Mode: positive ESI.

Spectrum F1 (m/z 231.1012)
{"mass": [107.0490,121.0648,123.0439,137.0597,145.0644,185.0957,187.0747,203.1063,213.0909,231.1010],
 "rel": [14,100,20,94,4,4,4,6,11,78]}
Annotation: The ion is C14H15O3+. Likely class: Stilbenes. It comes off at 10.5 min.
Peaks: m/z 231.1010 C14H15O3+ precursor; m/z 213.0909 C14H13O2+; m/z 203.1063 C13H15O2+; m/z 145.0644 C10H9O+; m/z 137.0597 C8H9O2+; m/z 123.0439 C7H7O2+; m/z 121.0648 C8H9O+; m/z 107.0490 C7H7O+

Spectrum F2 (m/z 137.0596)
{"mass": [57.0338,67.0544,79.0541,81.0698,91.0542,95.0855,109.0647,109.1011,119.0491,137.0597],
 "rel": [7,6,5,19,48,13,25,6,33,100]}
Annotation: The ion is C8H9O2+. It comes off at 10.2 min.
Peaks: m/z 137.0597 C8H9O2+ precursor; m/z 119.0491 C8H7O+; m/z 109.0647 C7H9O+; m/z 91.0542 C7H7+; m/z 81.0698 C6H9+; m/z 79.0541 C6H7+; m/z 67.0544 C5H7+; m/z 57.0338 C3H5O+

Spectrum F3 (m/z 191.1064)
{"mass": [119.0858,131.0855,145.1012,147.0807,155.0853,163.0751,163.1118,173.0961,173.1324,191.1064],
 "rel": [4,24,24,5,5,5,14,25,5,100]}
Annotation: The ion is C12H15O2+. May be an in-source fragment. It comes off at 10.0 min.
Peaks: m/z 191.1064 C12H15O2+ precursor; m/z 173.0961 C12H13O+; m/z 163.1118 C11H15O+; m/z 163.0751 C10H11O2+; m/z 155.0853 C12H11+; m/z 147.0807 C10H11O+; m/z 145.1012 C11H13+; m/z 131.0855 C10H11+; m/z 119.0858 C9H11+

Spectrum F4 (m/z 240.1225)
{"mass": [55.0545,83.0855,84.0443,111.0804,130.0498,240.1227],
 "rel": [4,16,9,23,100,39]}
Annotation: The ion is C12H18NO4+. Likely class: Carboxylic acids and derivatives. It comes off at 10.2 min.
Peaks: m/z 240.1227 C12H18NO4+ precursor; m/z 130.0498 C5H8NO3+; m/z 111.0804 C7H11O+; m/z 84.0443 C4H6NO+; m/z 83.0855 C6H11+; m/z 55.0545 C4H7+

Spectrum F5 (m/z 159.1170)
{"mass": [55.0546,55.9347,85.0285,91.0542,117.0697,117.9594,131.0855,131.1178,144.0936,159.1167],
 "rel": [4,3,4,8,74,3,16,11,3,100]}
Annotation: The ion is C12H15+. May be an in-source fragment. It comes off at 10.6 min.
Peaks: m/z 159.1167 C12H15+ precursor; m/z 131.0855 C10H11+; m/z 117.0697 C9H9+; m/z 91.0542 C7H7+; m/z 55.0546 C4H7+

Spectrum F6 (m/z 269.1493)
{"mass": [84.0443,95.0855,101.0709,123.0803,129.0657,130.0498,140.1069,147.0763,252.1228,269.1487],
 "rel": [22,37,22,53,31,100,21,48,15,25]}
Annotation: Likely formula C13H20N2O4 ([M+H]+, ion C13H21N2O4+). Likely class: Carboxylic acids and derivatives. It comes off at 10.3 min.
Peaks: m/z 269.1487 C13H21N2O4+ precursor; m/z 252.1228 C13H18NO4+; m/z 147.0763 C5H11N2O3+; m/z 140.1069 C8H14NO+; m/z 130.0498 C5H8NO3+; m/z 129.0657 C5H9N2O2+; m/z 123.0803 C8H11O+; m/z 101.0709 C4H9N2O+; m/z 95.0855 C7H11+; m/z 84.0443 C4H6NO+

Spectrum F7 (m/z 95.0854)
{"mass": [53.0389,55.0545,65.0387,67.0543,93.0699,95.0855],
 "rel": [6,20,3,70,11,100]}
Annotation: The ion is C7H11+. May be an in-source fragment. It comes off at 10.0 min.
Peaks: m/z 95.0855 C7H11+ precursor; m/z 67.0543 C5H7+; m/z 65.0387 C5H5+; m/z 55.0545 C4H7+; m/z 53.0389 C4H5+

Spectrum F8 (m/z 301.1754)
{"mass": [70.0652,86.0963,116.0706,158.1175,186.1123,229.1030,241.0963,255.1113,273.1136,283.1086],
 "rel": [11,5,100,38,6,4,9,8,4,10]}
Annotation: Likely formula C14H24N2O5 ([M+H]+, ion C14H25N2O5+). Likely class: Carboxylic acids and derivatives. It comes off at 10.5 min.
Peaks: m/z 186.1123 C9H16NO3+; m/z 158.1175 C8H16NO2+; m/z 116.0706 C5H10NO2+; m/z 86.0963 C5H12N+; m/z 70.0652 C4H8N+

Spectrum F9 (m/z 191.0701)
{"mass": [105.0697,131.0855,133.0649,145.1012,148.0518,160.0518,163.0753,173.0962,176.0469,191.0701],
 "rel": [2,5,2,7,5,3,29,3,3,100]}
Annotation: The ion is C11H11O3+. It comes off at 10.5 min.
Peaks: m/z 191.0701 C11H11O3+ precursor; m/z 176.0469 C10H8O3+•; m/z 163.0753 C10H11O2+; m/z 148.0518 C9H8O2+•; m/z 133.0649 C9H9O+; m/z 105.0697 C8H9+

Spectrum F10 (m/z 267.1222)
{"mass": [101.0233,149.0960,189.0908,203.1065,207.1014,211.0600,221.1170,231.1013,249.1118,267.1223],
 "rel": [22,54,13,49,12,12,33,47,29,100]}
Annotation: Tentative composition C14H19O5+. It comes off at 10.5 min.
Peaks: m/z 267.1223 C14H19O5+ precursor; m/z 249.1118 C14H17O4+; m/z 231.1013 C14H15O3+; m/z 221.1170 C13H17O3+; m/z 211.0600 C10H11O5+; m/z 207.1014 C12H15O3+; m/z 203.1065 C13H15O2+; m/z 189.0908 C12H13O2+; m/z 149.0960 C10H13O+; m/z 101.0233 C4H5O3+

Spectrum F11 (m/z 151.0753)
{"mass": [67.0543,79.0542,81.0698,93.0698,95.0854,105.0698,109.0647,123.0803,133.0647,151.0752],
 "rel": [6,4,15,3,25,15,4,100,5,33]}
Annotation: The ion is C9H11O2+. It comes off at 10.4 min.
Peaks: m/z 151.0752 C9H11O2+ precursor; m/z 133.0647 C9H9O+; m/z 123.0803 C8H11O+; m/z 109.0647 C7H9O+; m/z 105.0698 C8H9+; m/z 95.0854 C7H11+; m/z 81.0698 C6H9+; m/z 67.0543 C5H7+

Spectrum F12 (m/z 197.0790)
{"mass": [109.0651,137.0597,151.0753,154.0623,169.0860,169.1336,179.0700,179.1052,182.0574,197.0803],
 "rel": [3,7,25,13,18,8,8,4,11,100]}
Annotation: The ion is C10H13O4+. It comes off at 10.2 min.
Peaks: m/z 197.0803 C10H13O4+ precursor; m/z 182.0574 C9H10O4+•; m/z 179.0700 C10H11O3+; m/z 169.0860 C9H13O3+; m/z 154.0623 C8H10O3+•; m/z 151.0753 C9H11O2+; m/z 137.0597 C8H9O2+; m/z 109.0651 C7H9O+

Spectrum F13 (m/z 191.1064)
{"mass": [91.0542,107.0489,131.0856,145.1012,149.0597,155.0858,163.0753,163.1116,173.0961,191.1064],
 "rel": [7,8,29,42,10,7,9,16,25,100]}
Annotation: The ion is C12H15O2+. It comes off at 10.3 min.
Peaks: m/z 191.1064 C12H15O2+ precursor; m/z 173.0961 C12H13O+; m/z 163.1116 C11H15O+; m/z 163.0753 C10H11O2+; m/z 155.0858 C12H11+; m/z 149.0597 C9H9O2+; m/z 145.1012 C11H13+; m/z 131.0856 C10H11+; m/z 107.0489 C7H7O+; m/z 91.0542 C7H7+

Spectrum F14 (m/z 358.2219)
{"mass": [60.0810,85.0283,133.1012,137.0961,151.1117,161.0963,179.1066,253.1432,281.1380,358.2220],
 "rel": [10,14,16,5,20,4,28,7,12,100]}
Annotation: CAR 11:2;O2, C18H31NO6, [M+H]+; acylcarnitine by its class-specific fragments. The places of the oxygens and of any double bond are not determined. It comes off at 10.6 min.
Peaks: m/z 358.2220 C18H32NO6+ precursor; m/z 281.1380 C15H21O5+; m/z 253.1432 C14H21O4+; m/z 179.1066 C11H15O2+; m/z 161.0963 C11H13O+; m/z 151.1117 C10H15O+; m/z 137.0961 C9H13O+; m/z 133.1012 C10H13+; m/z 85.0283 C4H5O2+; m/z 60.0810 C3H10N+

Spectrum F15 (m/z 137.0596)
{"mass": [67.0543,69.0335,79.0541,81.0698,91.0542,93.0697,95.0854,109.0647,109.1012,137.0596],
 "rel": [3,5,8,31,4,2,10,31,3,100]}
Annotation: The ion is C8H9O2+. It comes off at 10.6 min.
Peaks: m/z 137.0596 C8H9O2+ precursor; m/z 109.0647 C7H9O+; m/z 93.0697 C7H9+; m/z 91.0542 C7H7+; m/z 81.0698 C6H9+; m/z 79.0541 C6H7+; m/z 69.0335 C4H5O+; m/z 67.0543 C5H7+

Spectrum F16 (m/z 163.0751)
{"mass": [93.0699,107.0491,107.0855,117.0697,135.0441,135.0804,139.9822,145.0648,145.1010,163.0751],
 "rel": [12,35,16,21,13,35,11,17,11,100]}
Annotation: The ion is C10H11O2+. It comes off at 10.4 min.
Peaks: m/z 163.0751 C10H11O2+ precursor; m/z 145.0648 C10H9O+; m/z 135.0804 C9H11O+; m/z 135.0441 C8H7O2+; m/z 117.0697 C9H9+; m/z 107.0855 C8H11+; m/z 107.0491 C7H7O+; m/z 93.0699 C7H9+

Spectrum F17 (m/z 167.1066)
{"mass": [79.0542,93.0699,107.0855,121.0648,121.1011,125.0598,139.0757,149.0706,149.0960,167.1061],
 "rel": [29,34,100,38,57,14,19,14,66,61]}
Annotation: The ion is C10H15O2+. May be an in-source fragment. It comes off at 10.0 min.
Peaks: m/z 167.1061 C10H15O2+ precursor; m/z 149.0960 C10H13O+; m/z 139.0757 C8H11O2+; m/z 125.0598 C7H9O2+; m/z 121.1011 C9H13+; m/z 121.0648 C8H9O+; m/z 107.0855 C8H11+; m/z 93.0699 C7H9+; m/z 79.0542 C6H7+

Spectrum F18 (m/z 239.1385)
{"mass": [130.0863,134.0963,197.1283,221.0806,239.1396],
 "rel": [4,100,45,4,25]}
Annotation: The ion is C12H19N2O3+. Likely class: Carboxylic acids and derivatives. It comes off at 10.7 min.
Peaks: m/z 239.1396 C12H19N2O3+ precursor; m/z 197.1283 C10H17N2O2+; m/z 134.0963 C9H12N+

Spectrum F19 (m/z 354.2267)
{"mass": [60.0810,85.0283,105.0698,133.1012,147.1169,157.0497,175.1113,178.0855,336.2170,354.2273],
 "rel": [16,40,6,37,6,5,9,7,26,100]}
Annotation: Level 3: CAR 12:3;O | C19H31NO5 | [M+H]+. Only the carbons, unsaturation and extra oxygens of the chain are known. It comes off at 10.4 min.
Peaks: m/z 354.2273 C19H32NO5+ precursor; m/z 336.2170 C19H30NO4+; m/z 178.0855 C10H12NO2+; m/z 175.1113 C12H15O+; m/z 157.0497 C7H9O4+; m/z 147.1169 C11H15+; m/z 133.1012 C10H13+; m/z 105.0698 C8H9+; m/z 85.0283 C4H5O2+; m/z 60.0810 C3H10N+

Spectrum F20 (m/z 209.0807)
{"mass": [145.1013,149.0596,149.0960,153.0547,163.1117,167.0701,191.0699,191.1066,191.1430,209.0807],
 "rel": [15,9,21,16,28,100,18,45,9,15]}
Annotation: The ion is C11H13O4+. It comes off at 10.3 min.
Peaks: m/z 209.0807 C11H13O4+ precursor; m/z 191.0699 C11H11O3+; m/z 167.0701 C9H11O3+; m/z 153.0547 C8H9O3+; m/z 149.0596 C9H9O2+

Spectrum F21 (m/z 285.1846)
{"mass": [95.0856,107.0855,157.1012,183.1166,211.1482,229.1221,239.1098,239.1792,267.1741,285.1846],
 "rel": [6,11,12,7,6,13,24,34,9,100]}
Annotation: The ion is C19H25O2+. It comes off at 10.1 min.
Peaks: m/z 285.1846 C19H25O2+ precursor; m/z 267.1741 C19H23O+; m/z 239.1792 C18H23+; m/z 229.1221 C15H17O2+; m/z 211.1482 C16H19+; m/z 183.1166 C14H15+; m/z 157.1012 C12H13+; m/z 107.0855 C8H11+; m/z 95.0856 C7H11+

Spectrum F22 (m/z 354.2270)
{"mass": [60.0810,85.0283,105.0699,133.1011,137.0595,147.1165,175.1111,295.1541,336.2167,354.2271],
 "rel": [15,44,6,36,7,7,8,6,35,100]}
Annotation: Level 3: CAR 12:3;O | C19H31NO5 | [M+H]+. Only the carbons, unsaturation and extra oxygens of the chain are known. It comes off at 10.6 min.
Peaks: m/z 354.2271 C19H32NO5+ precursor; m/z 336.2167 C19H30NO4+; m/z 295.1541 C16H23O5+; m/z 175.1111 C12H15O+; m/z 147.1165 C11H15+; m/z 137.0595 C8H9O2+; m/z 133.1011 C10H13+; m/z 105.0699 C8H9+; m/z 85.0283 C4H5O2+; m/z 60.0810 C3H10N+

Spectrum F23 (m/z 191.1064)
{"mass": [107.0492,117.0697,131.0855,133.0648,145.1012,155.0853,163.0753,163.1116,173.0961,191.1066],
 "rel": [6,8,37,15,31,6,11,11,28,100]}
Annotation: The ion is C12H15O2+. It comes off at 10.7 min.
Peaks: m/z 191.1066 C12H15O2+ precursor; m/z 173.0961 C12H13O+; m/z 163.1116 C11H15O+; m/z 163.0753 C10H11O2+; m/z 155.0853 C12H11+; m/z 145.1012 C11H13+; m/z 133.0648 C9H9O+; m/z 131.0855 C10H11+; m/z 117.0697 C9H9+; m/z 107.0492 C7H7O+

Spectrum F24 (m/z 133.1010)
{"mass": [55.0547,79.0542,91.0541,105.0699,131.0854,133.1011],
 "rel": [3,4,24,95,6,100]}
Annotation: The ion is C10H13+. It comes off at 10.5 min.
Peaks: m/z 133.1011 C10H13+ precursor; m/z 105.0699 C8H9+; m/z 91.0541 C7H7+; m/z 79.0542 C6H7+

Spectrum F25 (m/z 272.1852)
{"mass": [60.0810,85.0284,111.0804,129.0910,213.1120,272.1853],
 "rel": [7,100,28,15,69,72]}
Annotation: acylcarnitine; CAR 7:1; C14H25NO4; [M+H]+. The chain is known only by its carbons and double bonds. It comes off at 10.5 min.
Peaks: m/z 272.1853 C14H26NO4+ precursor; m/z 213.1120 C11H17O4+; m/z 129.0910 C7H13O2+; m/z 111.0804 C7H11O+; m/z 85.0284 C4H5O2+; m/z 60.0810 C3H10N+

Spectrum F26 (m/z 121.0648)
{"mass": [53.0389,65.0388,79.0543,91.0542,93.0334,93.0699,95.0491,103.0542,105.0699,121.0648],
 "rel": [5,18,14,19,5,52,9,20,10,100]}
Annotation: The ion is C8H9O+. Likely class: Benzene and substituted derivatives. It comes off at 10.6 min.
Peaks: m/z 121.0648 C8H9O+ precursor; m/z 103.0542 C8H7+; m/z 95.0491 C6H7O+; m/z 93.0699 C7H9+; m/z 93.0334 C6H5O+; m/z 91.0542 C7H7+; m/z 79.0543 C6H7+; m/z 65.0388 C5H5+; m/z 53.0389 C4H5+

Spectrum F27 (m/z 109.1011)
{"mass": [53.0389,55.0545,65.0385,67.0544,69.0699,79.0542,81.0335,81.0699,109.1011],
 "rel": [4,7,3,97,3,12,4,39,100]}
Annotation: The ion is C8H13+. It comes off at 10.4 min.
Peaks: m/z 109.1011 C8H13+ precursor; m/z 81.0699 C6H9+; m/z 79.0542 C6H7+; m/z 67.0544 C5H7+; m/z 55.0545 C4H7+; m/z 53.0389 C4H5+

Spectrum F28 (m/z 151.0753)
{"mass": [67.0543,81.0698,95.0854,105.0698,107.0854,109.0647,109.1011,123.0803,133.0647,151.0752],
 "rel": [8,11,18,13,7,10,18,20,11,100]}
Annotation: The ion is C9H11O2+. It comes off at 10.3 min.
Peaks: m/z 151.0752 C9H11O2+ precursor; m/z 133.0647 C9H9O+; m/z 123.0803 C8H11O+; m/z 109.0647 C7H9O+; m/z 107.0854 C8H11+; m/z 105.0698 C8H9+; m/z 95.0854 C7H11+; m/z 81.0698 C6H9+; m/z 67.0543 C5H7+

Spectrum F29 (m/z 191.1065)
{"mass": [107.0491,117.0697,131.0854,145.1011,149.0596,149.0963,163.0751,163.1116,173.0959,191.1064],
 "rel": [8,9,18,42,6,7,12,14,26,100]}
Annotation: The ion is C12H15O2+. It comes off at 10.4 min.
Peaks: m/z 191.1064 C12H15O2+ precursor; m/z 173.0959 C12H13O+; m/z 163.1116 C11H15O+; m/z 163.0751 C10H11O2+; m/z 149.0963 C10H13O+; m/z 149.0596 C9H9O2+; m/z 145.1011 C11H13+; m/z 131.0854 C10H11+; m/z 117.0697 C9H9+; m/z 107.0491 C7H7O+

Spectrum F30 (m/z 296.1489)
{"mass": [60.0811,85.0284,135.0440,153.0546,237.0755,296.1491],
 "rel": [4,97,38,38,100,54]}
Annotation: The ion is C15H22NO5+. It comes off at 10.1 min.
Peaks: m/z 296.1491 C15H22NO5+ precursor; m/z 237.0755 C12H13O5+; m/z 153.0546 C8H9O3+; m/z 135.0440 C8H7O2+; m/z 85.0284 C4H5O2+

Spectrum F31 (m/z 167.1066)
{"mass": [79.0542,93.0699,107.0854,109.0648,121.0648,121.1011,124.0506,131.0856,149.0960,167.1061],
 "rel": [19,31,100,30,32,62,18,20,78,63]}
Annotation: Likely formula C10H14O2 ([M+H]+, ion C10H15O2+). It comes off at 10.2 min.
Peaks: m/z 167.1061 C10H15O2+ precursor; m/z 149.0960 C10H13O+; m/z 131.0856 C10H11+; m/z 121.1011 C9H13+; m/z 121.0648 C8H9O+; m/z 109.0648 C7H9O+; m/z 107.0854 C8H11+; m/z 93.0699 C7H9+; m/z 79.0542 C6H7+

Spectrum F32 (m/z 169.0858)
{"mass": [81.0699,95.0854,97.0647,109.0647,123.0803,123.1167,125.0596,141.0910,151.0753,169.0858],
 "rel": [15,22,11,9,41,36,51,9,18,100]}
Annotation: The ion is C9H13O3+. It comes off at 10.4 min.
Peaks: m/z 169.0858 C9H13O3+ precursor; m/z 151.0753 C9H11O2+; m/z 141.0910 C8H13O2+; m/z 125.0596 C7H9O2+; m/z 123.0803 C8H11O+; m/z 109.0647 C7H9O+; m/z 97.0647 C6H9O+; m/z 95.0854 C7H11+; m/z 81.0699 C6H9+

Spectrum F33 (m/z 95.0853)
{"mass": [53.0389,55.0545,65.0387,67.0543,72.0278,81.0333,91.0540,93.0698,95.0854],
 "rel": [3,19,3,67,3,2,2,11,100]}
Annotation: The ion is C7H11+. Possibly an in-source product of F32. It comes off at 10.4 min.
Peaks: m/z 95.0854 C7H11+ precursor; m/z 67.0543 C5H7+; m/z 65.0387 C5H5+; m/z 55.0545 C4H7+; m/z 53.0389 C4H5+

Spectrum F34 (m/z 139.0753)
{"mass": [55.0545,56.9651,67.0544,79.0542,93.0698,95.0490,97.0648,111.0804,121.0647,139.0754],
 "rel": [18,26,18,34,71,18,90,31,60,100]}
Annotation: The ion is C8H11O2+. It comes off at 10.2 min.
Peaks: m/z 139.0754 C8H11O2+ precursor; m/z 121.0647 C8H9O+; m/z 111.0804 C7H11O+; m/z 97.0648 C6H9O+; m/z 95.0490 C6H7O+; m/z 93.0698 C7H9+; m/z 79.0542 C6H7+; m/z 67.0544 C5H7+; m/z 55.0545 C4H7+

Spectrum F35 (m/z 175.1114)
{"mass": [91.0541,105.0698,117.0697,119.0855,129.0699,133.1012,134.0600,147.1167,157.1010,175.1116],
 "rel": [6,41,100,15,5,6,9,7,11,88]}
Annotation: The ion is C12H15O+. It comes off at 10.4 min.
Peaks: m/z 175.1116 C12H15O+ precursor; m/z 157.1010 C12H13+; m/z 147.1167 C11H15+; m/z 133.1012 C10H13+; m/z 129.0699 C10H9+; m/z 119.0855 C9H11+; m/z 117.0697 C9H9+; m/z 105.0698 C8H9+; m/z 91.0541 C7H7+

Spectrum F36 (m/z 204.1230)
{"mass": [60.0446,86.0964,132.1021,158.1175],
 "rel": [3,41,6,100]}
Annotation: The ion is C9H18NO4+. Likely class: Carboxylic acids and derivatives. It comes off at 10.1 min.
Peaks: m/z 158.1175 C8H16NO2+; m/z 132.1021 C6H14NO2+; m/z 86.0964 C5H12N+

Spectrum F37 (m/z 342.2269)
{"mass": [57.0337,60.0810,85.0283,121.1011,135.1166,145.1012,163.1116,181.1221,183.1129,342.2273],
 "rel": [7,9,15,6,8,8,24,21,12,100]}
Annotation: CAR 11:2;O, C18H31NO5, [M+H]+; acylcarnitine by its class-specific fragments. The places of the oxygens and of any double bond are not determined. It comes off at 10.6 min.
Peaks: m/z 342.2273 C18H32NO5+ precursor; m/z 181.1221 C11H17O2+; m/z 163.1116 C11H15O+; m/z 145.1012 C11H13+; m/z 135.1166 C10H15+; m/z 121.1011 C9H13+; m/z 85.0283 C4H5O2+; m/z 60.0810 C3H10N+; m/z 57.0337 C3H5O+

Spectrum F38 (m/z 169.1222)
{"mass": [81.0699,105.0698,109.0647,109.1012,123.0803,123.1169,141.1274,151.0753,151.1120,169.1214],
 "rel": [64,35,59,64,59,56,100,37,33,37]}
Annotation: The ion is C10H17O2+. It comes off at 10.2 min.
Peaks: m/z 169.1214 C10H17O2+ precursor; m/z 151.1120 C10H15O+; m/z 141.1274 C9H17O+; m/z 123.1169 C9H15+; m/z 123.0803 C8H11O+; m/z 109.1012 C8H13+; m/z 109.0647 C7H9O+; m/z 105.0698 C8H9+; m/z 81.0699 C6H9+

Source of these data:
Source: Homo sapiens
This injection: material: urine; treatment: smokers; method: LC-MS/MS positive, data-dependent MS2 setting IE1
Dataset: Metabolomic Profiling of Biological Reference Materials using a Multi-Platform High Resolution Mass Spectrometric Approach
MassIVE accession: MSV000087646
